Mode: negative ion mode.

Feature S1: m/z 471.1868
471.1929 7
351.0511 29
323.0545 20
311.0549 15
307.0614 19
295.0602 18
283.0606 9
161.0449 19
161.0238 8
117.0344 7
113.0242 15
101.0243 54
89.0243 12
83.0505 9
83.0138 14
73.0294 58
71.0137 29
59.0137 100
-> C22H31O11-; most likely C21H30O9 as [M+HCOO]-. No structure assigned. Confidence 0.92. Collision energy 27.5.
Peak formulas, by exact mass: 59.0137 C2H3O2- | 71.0137 C3H3O2- | 73.0294 C3H5O2- | 83.0138 C4H3O2- | 83.0505 C5H7O- | 89.0243 C3H5O3- | 101.0243 C4H5O3- | 113.0242 C5H5O3- | 117.0344 C8H5O- | 161.0238 C9H5O3- | 161.0449 C6H9O5- | 471.1929 C22H31O11- precursor

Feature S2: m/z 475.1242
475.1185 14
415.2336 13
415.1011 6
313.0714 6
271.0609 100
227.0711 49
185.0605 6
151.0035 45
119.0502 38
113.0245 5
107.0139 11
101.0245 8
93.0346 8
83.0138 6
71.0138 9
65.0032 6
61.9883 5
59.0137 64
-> C23H23O11-; most likely C23H24O11 as [M-H]-. No structure assigned. Likely class: Flavonoids. Confidence 0.95. Collision energy 27.5.
Peak formulas, by exact mass: 59.0137 C2H3O2- | 65.0032 C4HO- | 71.0138 C3H3O2- | 83.0138 C4H3O2- | 93.0346 C6H5O- | 101.0245 C4H5O3- | 113.0245 C5H5O3- | 119.0502 C8H7O- | 185.0605 C12H9O2- | 227.0711 C14H11O3- | 271.0609 C15H11O5- | 313.0714 C17H13O6- (C6H10O5 lost)

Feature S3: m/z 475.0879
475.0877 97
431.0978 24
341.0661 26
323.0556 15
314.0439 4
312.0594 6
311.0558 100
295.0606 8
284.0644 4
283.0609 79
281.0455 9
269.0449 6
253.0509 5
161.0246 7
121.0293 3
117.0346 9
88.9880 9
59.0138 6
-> C22H19O12-; most likely C22H20O12 as [M-H]-. No structure assigned. Confidence 0.99. Collision energy 27.5.
Peak formulas, by exact mass: 59.0138 C2H3O2- | 88.9880 C2HO4- | 117.0346 C8H5O- | 161.0246 C9H5O3- | 253.0509 C15H9O4- | 269.0449 C15H9O5- | 281.0455 C16H9O5- (C6H10O7 lost) | 283.0609 C16H11O5- (C6H8O7 lost) | 295.0606 C17H11O5- (C5H8O7 lost) | 311.0558 C17H11O6- (C5H8O6 lost) | 323.0556 C18H11O6- (C4H8O6 lost) | 341.0661 C18H13O7- (C4H6O5 lost) | 431.0978 C21H19O10- (CO2 lost) | 475.0877 C22H19O12- precursor

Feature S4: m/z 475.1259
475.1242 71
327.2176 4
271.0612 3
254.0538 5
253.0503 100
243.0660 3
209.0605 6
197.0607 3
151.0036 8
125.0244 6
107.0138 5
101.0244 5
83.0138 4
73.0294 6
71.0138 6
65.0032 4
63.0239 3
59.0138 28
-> C23H23O11-; most likely C23H24O11 as [M-H]-. No structure assigned. Confidence 0.97. Collision energy 27.5.
Structure candidates for C23H24O11 [M-H]-, most likely first: CC(=O)OCC1OC(OC2C(=O)c3c(O)cc(O)cc3OC2c2ccccc2)C(O)C(O)C1O (in silico), p=0.21 | other, p=0.79
Peak formulas, by exact mass: 59.0138 C2H3O2- | 65.0032 C4HO- | 71.0138 C3H3O2- | 73.0294 C3H5O2- | 83.0138 C4H3O2- | 101.0244 C4H5O3- | 125.0244 C6H5O3- | 209.0605 C14H9O2- | 253.0503 C15H9O4- | 475.1242 C23H23O11- precursor

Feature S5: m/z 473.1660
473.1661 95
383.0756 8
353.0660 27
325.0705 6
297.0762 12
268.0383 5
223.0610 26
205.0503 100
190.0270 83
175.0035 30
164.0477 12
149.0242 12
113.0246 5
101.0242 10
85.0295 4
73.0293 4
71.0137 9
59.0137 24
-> C21H29O12-; most likely C21H30O12 as [M-H]-. No structure assigned. Confidence 0.98. Collision energy 27.5.
Peak formulas, by exact mass: 59.0137 C2H3O2- | 71.0137 C3H3O2- | 73.0293 C3H5O2- | 85.0295 C4H5O2- | 101.0242 C4H5O3- | 113.0246 C5H5O3- | 149.0242 C8H5O3- | 164.0477 C9H8O3-• | 190.0270 C10H6O4-• | 205.0503 C11H9O4- | 223.0610 C11H11O5- | 473.1661 C21H29O12- precursor

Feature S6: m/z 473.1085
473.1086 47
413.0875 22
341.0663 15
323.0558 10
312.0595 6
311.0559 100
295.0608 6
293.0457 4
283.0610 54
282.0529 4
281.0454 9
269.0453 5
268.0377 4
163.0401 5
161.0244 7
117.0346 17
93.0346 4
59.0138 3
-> Ion formula C23H21O11-; adduct and structure open. Likely class: Flavonoids. Confidence 1.00. Collision energy 27.5.
Peak formulas, by exact mass: 117.0346 C8H5O- | 161.0244 C9H5O3- | 163.0401 C9H7O3- | 269.0453 C15H9O5- | 281.0454 C16H9O5- (C7H12O6 lost) | 283.0610 C16H11O5- (C7H10O6 lost) | 293.0457 C17H9O5- (C6H12O6 lost) | 295.0608 C17H11O5- (C6H10O6 lost) | 311.0559 C17H11O6- (C6H10O5 lost) | 323.0558 C18H11O6- (C5H10O5 lost) | 341.0663 C18H13O7- (C5H8O4 lost) | 413.0875 C21H17O9- (C2H4O2 lost) | 473.1086 C23H21O11- precursor

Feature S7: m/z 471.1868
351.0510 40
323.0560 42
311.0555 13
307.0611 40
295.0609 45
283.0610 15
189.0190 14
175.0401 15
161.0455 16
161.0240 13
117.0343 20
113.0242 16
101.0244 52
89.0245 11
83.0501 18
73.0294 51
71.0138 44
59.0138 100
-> C22H31O11-; most likely C21H30O9 as [M+HCOO]-. No structure assigned. Confidence 0.93. Collision energy 27.5.
Peak formulas, by exact mass: 59.0138 C2H3O2- | 71.0138 C3H3O2- | 73.0294 C3H5O2- | 83.0501 C5H7O- | 89.0245 C3H5O3- | 101.0244 C4H5O3- | 113.0242 C5H5O3- | 117.0343 C8H5O- | 161.0240 C9H5O3- | 161.0455 C6H9O5- | 175.0401 C10H7O3-

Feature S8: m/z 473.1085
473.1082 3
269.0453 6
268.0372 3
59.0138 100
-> Best ion formula, uncertain: C23H21O11-. Confidence 0.84. Collision energy 27.5.
Peak formulas, by exact mass: 59.0138 C2H3O2- | 269.0453 C15H9O5- | 473.1082 C23H21O11- precursor

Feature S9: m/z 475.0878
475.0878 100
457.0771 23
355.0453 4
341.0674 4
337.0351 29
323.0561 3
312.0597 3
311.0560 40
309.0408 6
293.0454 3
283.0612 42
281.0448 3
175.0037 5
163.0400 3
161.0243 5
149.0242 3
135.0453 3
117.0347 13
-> C22H19O12-; most likely C22H20O12 as [M-H]-. No structure assigned. Likely class: Flavonoids. Confidence 1.00. Collision energy 27.5.
Peak formulas, by exact mass: 117.0347 C8H5O- | 135.0453 C8H7O2- | 149.0242 C8H5O3- | 161.0243 C9H5O3- | 163.0400 C9H7O3- | 281.0448 C16H9O5- (C6H10O7 lost) | 283.0612 C16H11O5- (C6H8O7 lost) | 293.0454 C17H9O5- (C5H10O7 lost) | 309.0408 C17H9O6- (C5H10O6 lost) | 311.0560 C17H11O6- (C5H8O6 lost) | 323.0561 C18H11O6- (C4H8O6 lost) | 341.0674 C18H13O7- (C4H6O5 lost) | 355.0453 C18H11O8- (C4H8O4 lost) | 457.0771 C22H17O11- (H2O lost) | 475.0878 C22H19O12- precursor

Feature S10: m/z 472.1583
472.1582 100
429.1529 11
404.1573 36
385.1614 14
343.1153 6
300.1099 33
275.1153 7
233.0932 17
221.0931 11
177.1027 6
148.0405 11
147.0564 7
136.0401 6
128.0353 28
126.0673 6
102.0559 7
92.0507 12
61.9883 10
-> Ion formula C20H22N7O7-; adduct and structure open. Likely class: Carboxylic acids and derivatives. Confidence 0.99. Collision energy 27.5.
Peak formulas, by exact mass: 92.0507 C6H6N- | 102.0559 C4H8NO2- | 126.0673 C5H8N3O- | 128.0353 C5H6NO3- | 136.0401 C7H6NO2- | 147.0564 C8H7N2O- | 148.0405 C8H6NO2- | 177.1027 C10H13N2O- | 221.0931 C11H13N2O3- | 233.0932 C12H13N2O3- | 275.1153 C13H15N4O3- (C7H7N3O4 lost) | 343.1153 C15H15N6O4- (C5H7NO3 lost) | 404.1573 C18H22N5O6- (C2N2O lost) | 429.1529 C19H21N6O6- (HNCO lost) | 472.1582 C20H22N7O7- precursor

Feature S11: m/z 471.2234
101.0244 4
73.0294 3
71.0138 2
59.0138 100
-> Formula C23H36O10 ([M-H]-), rings plus double bonds: 6. No structure assigned. Collision energy 27.5.
Peak formulas, by exact mass: 59.0138 C2H3O2-

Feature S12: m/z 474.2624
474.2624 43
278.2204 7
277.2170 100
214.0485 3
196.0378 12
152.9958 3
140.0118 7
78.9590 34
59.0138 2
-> [M-H]- of LPE 18:3, C23H42NO7P (rule-based lipid annotation). The chain is known only by its carbons and double bonds. Collision energy 27.5.
Peak formulas, by exact mass: 78.9590 O3P- | 140.0118 C2H7NO4P- | 196.0378 C5H11NO5P- | 277.2170 C18H29O2- (C5H12NO5P lost) | 474.2624 C23H41NO7P- precursor

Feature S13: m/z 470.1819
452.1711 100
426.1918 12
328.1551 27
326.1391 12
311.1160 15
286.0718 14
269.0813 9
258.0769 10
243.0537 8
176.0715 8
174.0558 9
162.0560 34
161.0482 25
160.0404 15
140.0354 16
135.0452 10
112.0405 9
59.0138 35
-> C25H28NO8-; most likely C25H29NO8 as [M-H]-. No structure assigned. Confidence 0.75. Collision energy 27.5.
Peak formulas, by exact mass: 59.0138 C2H3O2- | 112.0405 C5H6NO2- | 135.0452 C8H7O2- | 140.0354 C6H6NO3- | 160.0404 C9H6NO2- | 161.0482 C9H7NO2-• | 162.0560 C9H8NO2- | 174.0558 C10H8NO2- | 176.0715 C10H10NO2- | 258.0769 C14H12NO4- | 269.0813 C16H13O4- | 286.0718 C15H12NO5- (C10H16O3 lost) | 311.1160 C18H17NO4-• | 326.1391 C19H20NO4- (C6H8O4 lost) | 328.1551 C19H22NO4- (C6H6O4 lost) | 426.1918 C24H28NO6- (CO2 lost) | 452.1711 C25H26NO7- (H2O lost)

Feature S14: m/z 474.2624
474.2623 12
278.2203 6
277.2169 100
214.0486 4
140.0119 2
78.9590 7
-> lysophosphatidylethanolamine; LPE 18:3; C23H42NO7P; [M-H]-. Collision energy 27.5.
Peak formulas, by exact mass: 78.9590 O3P- | 277.2169 C18H29O2- (C5H12NO5P lost) | 474.2623 C23H41NO7P- precursor

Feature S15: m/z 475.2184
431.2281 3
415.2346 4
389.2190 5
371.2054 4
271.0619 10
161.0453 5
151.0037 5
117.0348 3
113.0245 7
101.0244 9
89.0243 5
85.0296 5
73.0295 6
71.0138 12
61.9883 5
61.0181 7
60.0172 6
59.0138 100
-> C22H35O11-; most likely C22H36O11 as [M-H]-. No structure assigned. Confidence 0.92. Collision energy 27.5.
Peak formulas, by exact mass: 59.0138 C2H3O2- | 71.0138 C3H3O2- | 73.0295 C3H5O2- | 85.0296 C4H5O2- | 89.0243 C3H5O3- | 101.0244 C4H5O3- | 113.0245 C5H5O3- | 161.0453 C6H9O5- | 389.2190 C19H33O8- (C3H2O3 lost)

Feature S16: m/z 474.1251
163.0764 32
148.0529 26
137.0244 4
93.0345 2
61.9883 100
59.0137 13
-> Precursor ion composition C19H24NO13-; no structure assigned. Collision energy 27.5.
Peak formulas, by exact mass: 59.0137 C2H3O2- | 137.0244 C7H5O3- | 148.0529 C9H8O2-• | 163.0764 C10H11O2-

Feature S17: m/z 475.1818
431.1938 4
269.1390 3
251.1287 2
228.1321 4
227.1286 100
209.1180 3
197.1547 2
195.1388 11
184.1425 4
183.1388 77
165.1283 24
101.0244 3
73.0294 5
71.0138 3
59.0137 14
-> Ion formula C21H31O12-; adduct and structure open. Confidence 0.98. Collision energy 27.5.
Peak formulas, by exact mass: 59.0137 C2H3O2- | 73.0294 C3H5O2- | 165.1283 C11H17O- | 183.1388 C11H19O2- | 195.1388 C12H19O2- | 227.1286 C12H19O4-

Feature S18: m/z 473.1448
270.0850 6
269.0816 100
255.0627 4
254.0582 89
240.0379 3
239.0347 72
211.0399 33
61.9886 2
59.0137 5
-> C24H25O10-; most likely C24H26O10 as [M-H]-. No structure assigned. Likely class: Isoflavonoids. Confidence 0.96. Collision energy 27.5.
Peak formulas, by exact mass: 59.0137 C2H3O2- | 211.0399 C13H7O3- | 254.0582 C15H10O4-• | 269.0816 C16H13O4-

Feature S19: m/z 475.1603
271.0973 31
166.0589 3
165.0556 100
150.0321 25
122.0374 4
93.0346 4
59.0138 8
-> C24H27O10-; most likely C24H28O10 as [M-H]-. No structure assigned. Confidence 0.73. Collision energy 27.5.
Peak formulas, by exact mass: 59.0138 C2H3O2- | 150.0321 C8H6O3-• | 165.0556 C9H9O3- | 271.0973 C16H15O4-

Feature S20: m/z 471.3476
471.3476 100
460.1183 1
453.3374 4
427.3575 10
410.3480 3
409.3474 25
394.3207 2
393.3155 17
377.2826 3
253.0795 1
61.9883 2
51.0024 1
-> C30H47O4-; most likely C30H48O4 as [M-H]-. No structure assigned. Likely class: Prenol lipids. Confidence 0.99. Collision energy 27.5.
Peak formulas, by exact mass: 393.3155 C28H41O- (C2H6O3 lost) | 409.3474 C29H45O- (CH2O3 lost) | 427.3575 C29H47O2- (CO2 lost) | 453.3374 C30H45O3- (H2O lost) | 471.3476 C30H47O4- precursor

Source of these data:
Source given for the study: Erythrina variegata
Mass spectrometer: Q Exactive
Data set: Reference metabolome of Erythrina variegata, several tissues, redundant spectra removed
